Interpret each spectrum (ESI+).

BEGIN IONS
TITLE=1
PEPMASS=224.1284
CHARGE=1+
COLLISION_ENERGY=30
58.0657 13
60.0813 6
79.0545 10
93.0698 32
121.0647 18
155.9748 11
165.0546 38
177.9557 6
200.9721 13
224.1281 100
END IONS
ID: Composition C12H18NO3+; not identified further. Retention time: 364 s.
Peak assignments: 58.0657 = C3H8N+; 60.0813 = C3H10N+; 79.0545 = C6H7+; 93.0698 = C7H9+; 121.0647 = C8H9O+; 165.0546 = C9H9O3+ loss of C3H9N; 224.1281 = C12H18NO3+ (precursor)

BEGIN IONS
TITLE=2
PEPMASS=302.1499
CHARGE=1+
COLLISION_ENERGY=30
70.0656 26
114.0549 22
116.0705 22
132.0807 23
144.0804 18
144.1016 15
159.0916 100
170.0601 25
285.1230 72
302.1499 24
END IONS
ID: Formula C16H19N3O3, ion [M+H]+. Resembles trp-pro (NC(Cc1c[nH]c2ccccc12)C(=O)N1CCCC1C(=O)O) but not peak for peak; possibly an isomer. Compound class: Organic acids and derivatives / Carboxylic acids and derivatives. Retention time: 364 s.
Peak assignments: 132.0807 = C9H10N+; 144.0804 = C10H10N+; 159.0916 = C10H11N2+; 170.0601 = C11H8NO+; 285.1230 = C16H17N2O3+ loss of NH3; 302.1499 = C16H20N3O3+ (precursor)

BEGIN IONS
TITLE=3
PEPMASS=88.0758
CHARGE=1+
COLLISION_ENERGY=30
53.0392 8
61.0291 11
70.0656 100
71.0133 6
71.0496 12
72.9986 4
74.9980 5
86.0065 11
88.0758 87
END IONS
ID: Composition C4H10NO+; not identified further. May be an in-source fragment. Retention time: 372 s.
Peak assignments: 53.0392 = C4H5+ loss of H2O + NH3; 70.0656 = C4H8N+ loss of H2O; 71.0496 = C4H7O+ loss of NH3; 88.0758 = C4H10NO+ (precursor)

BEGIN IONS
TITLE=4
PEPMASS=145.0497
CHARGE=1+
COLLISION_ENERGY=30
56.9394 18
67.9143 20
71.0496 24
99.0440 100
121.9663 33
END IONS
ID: Composition C6H9O4+; not identified further. Retention time: 376 s.
Peak assignments: 71.0496 = C4H7O+ loss of C2H2O3; 99.0440 = C5H7O2+ loss of CH2O2

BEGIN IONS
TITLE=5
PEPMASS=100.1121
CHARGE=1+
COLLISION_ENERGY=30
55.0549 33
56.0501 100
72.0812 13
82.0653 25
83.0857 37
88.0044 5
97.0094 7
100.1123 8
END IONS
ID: Likely formula C6H13N ([M+H]+, ion C6H14N+). Retention time: 378 s.
Candidates for C6H13N [M+H]+, with the chance of each: Cyclohexylamine, NC1CCCCC1: 0.44; not listed: 0.56
Peak assignments: 55.0549 = C4H7+ loss of C2H7N; 56.0501 = C3H6N+ loss of C3H8; 72.0812 = C4H10N+ loss of C2H4; 83.0857 = C6H11+ loss of NH3; 100.1123 = C6H14N+ (precursor)

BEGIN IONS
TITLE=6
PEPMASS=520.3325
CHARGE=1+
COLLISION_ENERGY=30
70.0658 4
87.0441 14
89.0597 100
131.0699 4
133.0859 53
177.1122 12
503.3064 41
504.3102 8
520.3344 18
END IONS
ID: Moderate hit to undecaethylene glycol, OCCOCCOCCOCCOCCOCCOCCOCCOCCOCCOCCO; C22H46O12 as [M+NH4]+. The formula is firmer than the structure. Compound class: Organic oxygen compounds / Organooxygen compounds. Retention time: 379 s.
Peak assignments: 87.0441 = C4H7O2+; 89.0597 = C4H9O2+; 131.0699 = C6H11O3+; 177.1122 = C8H17O4+; 503.3064 = C22H47O12+ loss of NH3; 520.3344 = C22H50NO12+ (precursor)

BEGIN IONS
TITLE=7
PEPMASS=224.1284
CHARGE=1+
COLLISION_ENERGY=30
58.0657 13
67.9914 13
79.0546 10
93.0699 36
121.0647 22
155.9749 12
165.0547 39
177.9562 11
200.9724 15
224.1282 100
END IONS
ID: Composition C12H18NO3+; not identified further. Retention time: 380 s.
Peak assignments: 58.0657 = C3H8N+; 79.0546 = C6H7+; 93.0699 = C7H9+; 121.0647 = C8H9O+; 165.0547 = C9H9O3+ loss of C3H9N; 224.1282 = C12H18NO3+ (precursor)

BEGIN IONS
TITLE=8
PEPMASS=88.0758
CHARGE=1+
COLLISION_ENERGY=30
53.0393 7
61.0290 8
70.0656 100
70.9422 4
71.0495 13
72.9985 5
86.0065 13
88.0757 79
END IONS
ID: Likely formula C4H9NO ([M+H]+, ion C4H10NO+). Retention time: 387 s.
Peak assignments: 53.0393 = C4H5+ loss of H2O + NH3; 70.0656 = C4H8N+ loss of H2O; 71.0495 = C4H7O+ loss of NH3; 88.0757 = C4H10NO+ (precursor)

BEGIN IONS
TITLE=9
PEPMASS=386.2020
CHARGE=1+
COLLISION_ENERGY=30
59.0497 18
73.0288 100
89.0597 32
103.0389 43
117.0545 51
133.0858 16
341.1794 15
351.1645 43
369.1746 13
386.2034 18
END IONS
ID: Composition C15H32NO10+; not identified further. Class: Carboxylic acids and derivatives. Retention time: 390 s.
Peak assignments: 59.0497 = C3H7O+; 73.0288 = C3H5O2+; 89.0597 = C4H9O2+; 103.0389 = C4H7O3+; 117.0545 = C5H9O3+; 341.1794 = C14H29O9+ loss of CH3NO; 351.1645 = C15H27O9+ loss of H2O + NH3; 369.1746 = C15H29O10+ loss of NH3; 386.2034 = C15H32NO10+ (precursor)

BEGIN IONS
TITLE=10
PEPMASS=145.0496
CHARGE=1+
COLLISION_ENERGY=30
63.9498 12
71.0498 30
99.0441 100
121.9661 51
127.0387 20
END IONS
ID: Composition C6H9O4+; not identified further. Retention time: 391 s.
Peak assignments: 71.0498 = C4H7O+ loss of C2H2O3; 99.0441 = C5H7O2+ loss of CH2O2; 127.0387 = C6H7O3+ loss of H2O

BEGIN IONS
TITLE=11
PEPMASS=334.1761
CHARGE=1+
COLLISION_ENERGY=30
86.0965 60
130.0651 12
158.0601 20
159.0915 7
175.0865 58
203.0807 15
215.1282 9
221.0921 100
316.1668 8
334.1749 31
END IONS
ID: Likely formula C17H23N3O4 ([M+H]+, ion C17H24N3O4+). Class: Carboxylic acids and derivatives. Retention time: 393 s.
Candidates for C17H23N3O4 [M+H]+, with the chance of each: CC(C)CC(N)C(=O)NC(CC1C(=O)Nc2ccccc21)C(=O)O (in silico): 0.11; not listed: 0.89
Peak assignments: 86.0965 = C5H12N+; 130.0651 = C9H8N+; 158.0601 = C10H8NO+; 159.0915 = C10H11N2+; 175.0865 = C10H11N2O+; 203.0807 = C11H11N2O2+; 215.1282 = C11H19O4+; 221.0921 = C11H13N2O3+; 334.1749 = C17H24N3O4+ (precursor)

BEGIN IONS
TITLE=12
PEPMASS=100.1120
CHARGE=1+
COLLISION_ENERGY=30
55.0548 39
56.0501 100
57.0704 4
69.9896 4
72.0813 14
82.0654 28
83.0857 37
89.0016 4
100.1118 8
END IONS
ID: Likely formula C6H13N ([M+H]+, ion C6H14N+). Retention time: 393 s.
Candidates for C6H13N [M+H]+, with the chance of each: Cyclohexylamine, NC1CCCCC1: 0.44; not listed: 0.56
Peak assignments: 55.0548 = C4H7+ loss of C2H7N; 56.0501 = C3H6N+ loss of C3H8; 57.0704 = C4H9+ loss of C2H5N; 72.0813 = C4H10N+ loss of C2H4; 83.0857 = C6H11+ loss of NH3; 100.1118 = C6H14N+ (precursor)

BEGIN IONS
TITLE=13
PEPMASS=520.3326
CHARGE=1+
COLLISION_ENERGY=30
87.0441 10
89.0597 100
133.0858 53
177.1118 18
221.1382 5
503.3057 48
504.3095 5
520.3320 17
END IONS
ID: [M+NH4]+ of C22H46O12. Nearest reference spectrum undecaethylene glycol, OCCOCCOCCOCCOCCOCCOCCOCCOCCOCCOCCO; the fit is partial, so an isomer is as likely. Retention time: 395 s.
Peak assignments: 87.0441 = C4H7O2+; 89.0597 = C4H9O2+; 177.1118 = C8H17O4+; 221.1382 = C10H21O5+; 503.3057 = C22H47O12+ loss of NH3; 520.3320 = C22H50NO12+ (precursor)

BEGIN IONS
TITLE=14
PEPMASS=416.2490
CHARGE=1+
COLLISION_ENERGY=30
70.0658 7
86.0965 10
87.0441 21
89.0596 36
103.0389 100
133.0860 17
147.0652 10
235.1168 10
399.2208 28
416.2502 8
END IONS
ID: Likely formula C17H34O10 ([M+NH4]+, ion C17H38NO10+). Retention time: 395 s.
Candidates for C17H34O10 [M+NH4]+, with the chance of each: COC(=O)COCCOCCOCCOCCOCCOCCOCCO: 0.37; O=C(O)CCOCCOCCOCCOCCOCCOCCOCCO: 0.07; not listed: 0.56
Peak assignments: 87.0441 = C4H7O2+; 89.0596 = C4H9O2+; 103.0389 = C4H7O3+; 147.0652 = C6H11O4+; 399.2208 = C17H35O10+ loss of NH3; 416.2502 = C17H38NO10+ (precursor)

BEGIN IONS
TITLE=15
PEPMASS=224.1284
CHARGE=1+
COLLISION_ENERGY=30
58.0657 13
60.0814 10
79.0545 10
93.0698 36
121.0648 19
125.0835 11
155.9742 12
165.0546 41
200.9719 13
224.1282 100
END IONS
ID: Composition C12H18NO3+; not identified further. Retention time: 396 s.
Peak assignments: 58.0657 = C3H8N+; 60.0814 = C3H10N+; 79.0545 = C6H7+; 93.0698 = C7H9+; 121.0648 = C8H9O+; 165.0546 = C9H9O3+ loss of C3H9N; 224.1282 = C12H18NO3+ (precursor)

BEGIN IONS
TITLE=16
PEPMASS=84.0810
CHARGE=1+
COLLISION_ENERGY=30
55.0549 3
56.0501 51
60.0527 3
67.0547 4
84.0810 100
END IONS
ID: Composition C5H10N+; not identified further. Retention time: 397 s.
Candidates, with the chance of each: Prolinol, OCC1CCCN1 as [M+H-H2O]+: 0.21; piperidin-3-ol, OC1CCCNC1 as [M+H-H2O]+: 0.10; Tetrahydropyridine, C1=CNCCC1 as [M+H]+: 0.05; not listed: 0.64
Peak assignments: 55.0549 = C4H7+ loss of CH3N; 56.0501 = C3H6N+ loss of C2H4; 67.0547 = C5H7+ loss of NH3; 84.0810 = C5H10N+ (precursor)

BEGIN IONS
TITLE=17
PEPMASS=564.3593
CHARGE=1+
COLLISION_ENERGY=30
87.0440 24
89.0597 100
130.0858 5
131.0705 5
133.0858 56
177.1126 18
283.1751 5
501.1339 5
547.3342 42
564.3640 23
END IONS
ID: Composition C24H54NO13+; not identified further. Class: Organooxygen compounds. Retention time: 397 s.
Peak assignments: 87.0440 = C4H7O2+; 89.0597 = C4H9O2+; 131.0705 = C6H11O3+; 177.1126 = C8H17O4+; 283.1751 = C12H27O7+; 547.3342 = C24H51O13+ loss of NH3; 564.3640 = C24H54NO13+ (precursor)

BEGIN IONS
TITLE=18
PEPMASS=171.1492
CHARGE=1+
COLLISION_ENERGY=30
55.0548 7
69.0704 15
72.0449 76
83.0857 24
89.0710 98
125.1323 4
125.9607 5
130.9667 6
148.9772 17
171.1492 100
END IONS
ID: Likely formula C9H18N2O ([M+H]+, ion C9H19N2O+). Retention time: 400 s.
Candidates for C9H18N2O [M+H]+, with the chance of each: 3-Cyclohexyl-1,1-dimethylurea, CN(C)C(=O)NC1CCCCC1: 0.27; not listed: 0.73
Peak assignments: 55.0548 = C4H7+; 69.0704 = C5H9+; 72.0449 = C3H6NO+ loss of C6H13N; 83.0857 = C6H11+ loss of C3H8N2O; 89.0710 = C3H9N2O+ loss of C6H10; 171.1492 = C9H19N2O+ (precursor)

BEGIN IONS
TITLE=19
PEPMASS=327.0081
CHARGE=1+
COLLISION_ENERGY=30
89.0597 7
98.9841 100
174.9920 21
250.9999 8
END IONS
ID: Composition C9H19Cl3O4P+; not identified further. Class: Organic phosphoric acids and derivatives. Retention time: 404 s.
Candidates for C9H18Cl3O4P [M+H]+, with the chance of each: Tris(1-chloro-2-propyl)phosphate, CC(CCl)OP(=O)(OC(C)CCl)OC(C)CCl: 0.28; bis(1-chloropropan-2-yl) 2-chloropropyl phosphate, CC(Cl)COP(=O)(OC(C)CCl)OC(C)CCl: 0.05; Tris(2-chloropropyl) phosphate, CC(Cl)COP(=O)(OCC(C)Cl)OCC(C)Cl: 0.04; not listed: 0.63

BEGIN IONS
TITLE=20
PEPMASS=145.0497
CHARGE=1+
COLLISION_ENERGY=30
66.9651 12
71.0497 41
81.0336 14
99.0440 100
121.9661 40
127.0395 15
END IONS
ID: Composition C6H9O4+; not identified further. Retention time: 408 s.
Peak assignments: 71.0497 = C4H7O+ loss of C2H2O3; 81.0336 = C5H5O+ loss of CH2O2 + H2O; 99.0440 = C5H7O2+ loss of CH2O2; 127.0395 = C6H7O3+ loss of H2O

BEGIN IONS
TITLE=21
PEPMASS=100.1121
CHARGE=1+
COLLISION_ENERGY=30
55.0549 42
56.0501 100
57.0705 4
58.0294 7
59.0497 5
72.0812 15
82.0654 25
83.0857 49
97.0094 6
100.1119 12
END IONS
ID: Likely formula C6H13N ([M+H]+, ion C6H14N+). Retention time: 409 s.
Candidates for C6H13N [M+H]+, with the chance of each: Cyclohexylamine, NC1CCCCC1: 0.44; not listed: 0.56
Peak assignments: 55.0549 = C4H7+ loss of C2H7N; 56.0501 = C3H6N+ loss of C3H8; 57.0705 = C4H9+ loss of C2H5N; 72.0812 = C4H10N+ loss of C2H4; 83.0857 = C6H11+ loss of NH3; 100.1119 = C6H14N+ (precursor)

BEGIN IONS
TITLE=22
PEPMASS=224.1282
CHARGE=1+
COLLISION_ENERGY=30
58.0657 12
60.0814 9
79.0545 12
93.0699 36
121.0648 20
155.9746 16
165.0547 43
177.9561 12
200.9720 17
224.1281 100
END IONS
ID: Composition C12H18NO3+; not identified further. Retention time: 412 s.
Peak assignments: 58.0657 = C3H8N+; 60.0814 = C3H10N+; 79.0545 = C6H7+; 93.0699 = C7H9+; 121.0648 = C8H9O+; 165.0547 = C9H9O3+ loss of C3H9N; 224.1281 = C12H18NO3+ (precursor)

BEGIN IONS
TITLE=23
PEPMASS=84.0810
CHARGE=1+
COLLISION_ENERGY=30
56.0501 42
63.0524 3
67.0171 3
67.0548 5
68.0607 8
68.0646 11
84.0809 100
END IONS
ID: Composition C5H10N+; not identified further. Retention time: 413 s.
Peak assignments: 56.0501 = C3H6N+ loss of C2H4; 67.0548 = C5H7+ loss of NH3; 84.0809 = C5H10N+ (precursor)

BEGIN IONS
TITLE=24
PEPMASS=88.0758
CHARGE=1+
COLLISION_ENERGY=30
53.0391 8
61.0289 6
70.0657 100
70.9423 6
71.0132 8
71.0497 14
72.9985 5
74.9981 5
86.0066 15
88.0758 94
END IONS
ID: Likely formula C4H9NO ([M+H]+, ion C4H10NO+). Retention time: 419 s.
Peak assignments: 53.0391 = C4H5+ loss of H2O + NH3; 70.0657 = C4H8N+ loss of H2O; 71.0497 = C4H7O+ loss of NH3; 88.0758 = C4H10NO+ (precursor)

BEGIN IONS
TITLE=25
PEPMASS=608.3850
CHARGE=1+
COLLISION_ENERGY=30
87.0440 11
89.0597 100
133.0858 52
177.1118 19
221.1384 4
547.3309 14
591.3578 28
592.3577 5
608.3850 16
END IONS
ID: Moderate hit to HO-PEG13-OH, OCCOCCOCCOCCOCCOCCOCCOCCOCCOCCOCCOCCOCCO; C26H54O14 as [M+NH4]+. The formula is firmer than the structure. Retention time: 420 s.
Peak assignments: 87.0440 = C4H7O2+; 89.0597 = C4H9O2+; 177.1118 = C8H17O4+; 221.1384 = C10H21O5+; 608.3850 = C26H58NO14+ (precursor)

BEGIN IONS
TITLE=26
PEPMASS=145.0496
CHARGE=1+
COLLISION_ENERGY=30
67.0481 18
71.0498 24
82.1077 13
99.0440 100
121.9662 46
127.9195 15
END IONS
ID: Composition C6H9O4+; not identified further. Retention time: 424 s.
Peak assignments: 71.0498 = C4H7O+ loss of C2H2O3; 99.0440 = C5H7O2+ loss of CH2O2

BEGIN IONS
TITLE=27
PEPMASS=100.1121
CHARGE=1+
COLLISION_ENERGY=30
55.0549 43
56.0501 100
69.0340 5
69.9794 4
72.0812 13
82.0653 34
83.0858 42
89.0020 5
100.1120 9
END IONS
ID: Likely formula C6H13N ([M+H]+, ion C6H14N+). Retention time: 425 s.
Candidates for C6H13N [M+H]+, with the chance of each: Cyclohexylamine, NC1CCCCC1: 0.44; not listed: 0.56
Peak assignments: 55.0549 = C4H7+ loss of C2H7N; 56.0501 = C3H6N+ loss of C3H8; 72.0812 = C4H10N+ loss of C2H4; 83.0858 = C6H11+ loss of NH3; 100.1120 = C6H14N+ (precursor)

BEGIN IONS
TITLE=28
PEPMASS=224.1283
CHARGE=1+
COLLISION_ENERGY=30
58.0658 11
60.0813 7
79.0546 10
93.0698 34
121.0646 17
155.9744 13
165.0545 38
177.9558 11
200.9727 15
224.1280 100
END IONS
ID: Composition C12H18NO3+; not identified further. Retention time: 428 s.
Peak assignments: 58.0658 = C3H8N+; 60.0813 = C3H10N+; 79.0546 = C6H7+; 93.0698 = C7H9+; 121.0646 = C8H9O+; 165.0545 = C9H9O3+ loss of C3H9N; 224.1280 = C12H18NO3+ (precursor)

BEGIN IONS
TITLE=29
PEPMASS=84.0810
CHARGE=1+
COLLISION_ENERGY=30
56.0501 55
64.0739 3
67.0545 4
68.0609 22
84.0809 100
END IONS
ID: Composition C5H10N+; not identified further. Retention time: 428 s.
Peak assignments: 56.0501 = C3H6N+ loss of C2H4; 67.0545 = C5H7+ loss of NH3; 84.0809 = C5H10N+ (precursor)

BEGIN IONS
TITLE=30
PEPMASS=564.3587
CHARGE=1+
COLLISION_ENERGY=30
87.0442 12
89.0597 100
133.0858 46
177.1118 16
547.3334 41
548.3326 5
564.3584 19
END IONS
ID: [M+NH4]+ of C24H50O13. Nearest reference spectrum dodecaethylene glycol, OCCOCCOCCOCCOCCOCCOCCOCCOCCOCCOCCOCCO; the fit is partial, so an isomer is as likely. Retention time: 428 s.
Peak assignments: 87.0442 = C4H7O2+; 89.0597 = C4H9O2+; 177.1118 = C8H17O4+; 547.3334 = C24H51O13+ loss of NH3; 564.3584 = C24H54NO13+ (precursor)

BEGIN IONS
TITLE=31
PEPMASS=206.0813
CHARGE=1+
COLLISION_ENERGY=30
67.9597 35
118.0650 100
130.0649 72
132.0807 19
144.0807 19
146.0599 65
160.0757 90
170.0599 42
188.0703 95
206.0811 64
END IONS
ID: Indolelactic acid, C11H11NO3, [M+H]+, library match (level 2). SMILES O=C(O)C(O)Cc1c[nH]c2ccccc12. Retention time: 432 s.
Peak assignments: 118.0650 = C8H8N+ loss of C3H4O3; 130.0649 = C9H8N+ indolylmethyl (quinolinium); 132.0807 = C9H10N+ loss of C2H2O3; 144.0807 = C10H10N+ loss of CH2O3; 146.0599 = C9H8NO+ loss of C2H4O2; 160.0757 = C10H10NO+ loss of CH2O2; 170.0599 = C11H8NO+ loss of 2 H2O; 188.0703 = C11H10NO2+ loss of H2O; 206.0811 = C11H12NO3+ (precursor)

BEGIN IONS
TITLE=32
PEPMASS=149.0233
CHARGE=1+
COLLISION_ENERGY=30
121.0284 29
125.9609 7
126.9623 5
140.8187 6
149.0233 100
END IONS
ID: Composition C8H5O3+; not identified further. Retention time: 432 s.
Peak assignments: 121.0284 = C7H5O2+ loss of CO; 149.0233 = C8H5O3+ (precursor)

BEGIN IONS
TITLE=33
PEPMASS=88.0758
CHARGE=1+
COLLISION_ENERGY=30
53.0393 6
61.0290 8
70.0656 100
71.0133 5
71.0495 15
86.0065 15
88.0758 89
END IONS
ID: Likely formula C4H9NO ([M+H]+, ion C4H10NO+). Retention time: 435 s.
Candidates for C4H9NO [M+H]+, with the chance of each: 3-iminobutan-2-ol, CC(=N)C(C)O: 0.13; 4-iminobutan-2-ol, CC(O)CC=N: 0.08; 4-iminobutan-1-ol, N=CCCCO: 0.05; not listed: 0.74
Peak assignments: 53.0393 = C4H5+ loss of H2O + NH3; 70.0656 = C4H8N+ loss of H2O; 71.0495 = C4H7O+ loss of NH3; 88.0758 = C4H10NO+ (precursor)

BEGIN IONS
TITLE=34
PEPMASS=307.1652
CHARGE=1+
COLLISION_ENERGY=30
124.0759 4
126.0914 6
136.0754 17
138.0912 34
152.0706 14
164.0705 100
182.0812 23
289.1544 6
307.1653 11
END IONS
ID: Composition C16H23N2O4+; not identified further. Retention time: 436 s.
Peak assignments: 124.0759 = C7H10NO+; 126.0914 = C7H12NO+; 136.0754 = C8H10NO+; 138.0912 = C8H12NO+; 152.0706 = C8H10NO2+; 164.0705 = C9H10NO2+; 182.0812 = C9H12NO3+; 289.1544 = C16H21N2O3+ loss of H2O; 307.1653 = C16H23N2O4+ (precursor)

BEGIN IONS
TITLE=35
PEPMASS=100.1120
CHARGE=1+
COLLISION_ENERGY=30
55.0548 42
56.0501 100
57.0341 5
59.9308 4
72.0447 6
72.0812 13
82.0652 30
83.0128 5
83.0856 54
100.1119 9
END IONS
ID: Likely formula C6H13N ([M+H]+, ion C6H14N+). Retention time: 440 s.
Candidates for C6H13N [M+H]+, with the chance of each: Cyclohexylamine, NC1CCCCC1: 0.44; not listed: 0.56
Peak assignments: 55.0548 = C4H7+ loss of C2H7N; 56.0501 = C3H6N+ loss of C3H8; 72.0812 = C4H10N+ loss of C2H4; 83.0856 = C6H11+ loss of NH3; 100.1119 = C6H14N+ (precursor)

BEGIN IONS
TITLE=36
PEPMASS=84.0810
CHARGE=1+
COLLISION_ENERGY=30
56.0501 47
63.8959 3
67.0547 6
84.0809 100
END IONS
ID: Composition C5H10N+; not identified further. Retention time: 444 s.
Candidates for C5H9N [M+H]+, with the chance of each: 2-ethylidenecyclopropan-1-amine, CC=C1CC1N: 0.12; 1,2,3,6-Tetrahydropyridine, C1=CCNCC1: 0.06; 2-Methylbutyronitrile, CCC(C)C#N: 0.05; not listed: 0.77
Peak assignments: 56.0501 = C3H6N+ loss of C2H4; 67.0547 = C5H7+ loss of NH3; 84.0809 = C5H10N+ (precursor)

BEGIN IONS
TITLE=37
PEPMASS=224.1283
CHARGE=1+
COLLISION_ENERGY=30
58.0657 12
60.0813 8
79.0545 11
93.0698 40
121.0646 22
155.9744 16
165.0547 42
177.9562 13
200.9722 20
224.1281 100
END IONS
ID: Composition C12H18NO3+; not identified further. Retention time: 444 s.
Peak assignments: 58.0657 = C3H8N+; 60.0813 = C3H10N+; 79.0545 = C6H7+; 93.0698 = C7H9+; 121.0646 = C8H9O+; 165.0547 = C9H9O3+ loss of C3H9N; 224.1281 = C12H18NO3+ (precursor)

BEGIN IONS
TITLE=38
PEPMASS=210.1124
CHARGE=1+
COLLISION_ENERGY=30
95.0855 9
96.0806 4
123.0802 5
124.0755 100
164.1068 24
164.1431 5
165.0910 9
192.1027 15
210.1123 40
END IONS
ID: Likely formula C11H15NO3 ([M+H]+, ion C11H16NO3+). Retention time: 445 s.
Peak assignments: 95.0855 = C7H11+; 96.0806 = C6H10N+; 123.0802 = C8H11O+ loss of C3H5NO2; 124.0755 = C7H10NO+ loss of C4H6O2; 164.1068 = C10H14NO+ loss of CH2O2; 165.0910 = C10H13O2+ loss of CH3NO; 192.1027 = C11H14NO2+ loss of H2O; 210.1123 = C11H16NO3+ (precursor)

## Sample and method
Mass spectrometer: Thermo Scientific Q Exactive Plus
